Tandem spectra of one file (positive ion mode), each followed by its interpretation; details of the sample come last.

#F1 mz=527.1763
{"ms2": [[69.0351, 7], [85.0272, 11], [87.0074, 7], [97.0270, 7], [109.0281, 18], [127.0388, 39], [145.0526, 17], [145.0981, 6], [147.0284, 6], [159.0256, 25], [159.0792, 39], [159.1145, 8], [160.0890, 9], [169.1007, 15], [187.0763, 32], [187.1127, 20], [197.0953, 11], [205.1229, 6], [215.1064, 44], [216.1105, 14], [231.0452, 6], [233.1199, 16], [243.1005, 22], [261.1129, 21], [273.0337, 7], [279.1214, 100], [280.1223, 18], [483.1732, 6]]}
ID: C24H31O13+; most likely C24H30O13 as [M+H]+. No structure assigned. Estimated probability 0.97. RT 3.5 min.
Ranked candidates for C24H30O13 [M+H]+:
- CC1=C2C(=O)C=C(COC3OC(COC(=O)CC(=O)O)C(O)C(O)C3O)C2C2OC(=O)C(C)C2C(O)C1 (in silico), p=0.16
- something else, p=0.84
Peak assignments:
- m/z 279.1214 C15H19O5+
- m/z 261.1129 C15H17O4+
- m/z 243.1005 C15H15O3+
- m/z 215.1064 C14H15O2+
- m/z 205.1229 C13H17O2+
- m/z 197.0953 C14H13O+
- m/z 169.1007 C13H13+
- m/z 159.0792 C11H11O+
- m/z 147.0284 C5H7O5+
- m/z 127.0388 C6H7O3+
- m/z 109.0281 C6H5O2+
- m/z 87.0074 C3H3O3+

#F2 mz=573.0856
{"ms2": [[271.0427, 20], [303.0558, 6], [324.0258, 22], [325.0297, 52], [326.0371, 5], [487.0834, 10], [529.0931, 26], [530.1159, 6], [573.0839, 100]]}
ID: [M+Na]+ of C24H22O15. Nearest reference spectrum Quercetin 3-O-malonylglucoside, O=C(O)CC(=O)OCC1OC(Oc2c(-c3ccc(O)c(O)c3)oc3cc(O)cc(O)c3c2=O)C(O)C(O)C1O; the fit is partial, so an isomer is as likely. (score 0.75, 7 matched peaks). RT 4.0 min.
Peak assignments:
- m/z 573.0839 precursor
- m/z 529.0931 C23H22NaO13+ loss of CO2
- m/z 487.0834 C21H20NaO12+ loss of C3H2O3
- m/z 325.0297 C15H10NaO7+

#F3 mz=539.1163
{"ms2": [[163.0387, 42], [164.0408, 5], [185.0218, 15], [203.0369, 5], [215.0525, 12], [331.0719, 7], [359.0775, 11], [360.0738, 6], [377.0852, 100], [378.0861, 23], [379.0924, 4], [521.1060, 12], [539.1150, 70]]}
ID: Formula C25H24O12, ion [M+Na]+. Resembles Isochlorogenic acid A (O=C(C=Cc1ccc(O)c(O)c1)OC1CC(O)(C(=O)O)CC(OC(=O)C=Cc2ccc(O)c(O)c2)C1O) but not peak for peak; possibly an isomer. The spectrum does not separate it from 3,4-di-O-caffeoylquinic acid (O=C(C=Cc1ccc(O)c(O)c1)OC1CC(O)(C(=O)O)CC(O)C1OC(=O)C=Cc1ccc(O)c(O)c1). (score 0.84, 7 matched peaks). RT 4.0 min.
Peak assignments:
- m/z 539.1150 precursor
- m/z 521.1060 C25H22NaO11+ loss of H2O
- m/z 359.0775 C18H15O8+
- m/z 215.0525 C7H12NaO6+
- m/z 163.0387 C9H7O3+

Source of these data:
Source given for the study: food metagenome
MS platform: maXis
Run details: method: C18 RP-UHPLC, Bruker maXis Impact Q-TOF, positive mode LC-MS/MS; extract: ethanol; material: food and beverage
Data set: Global Foodomics dataset 3500
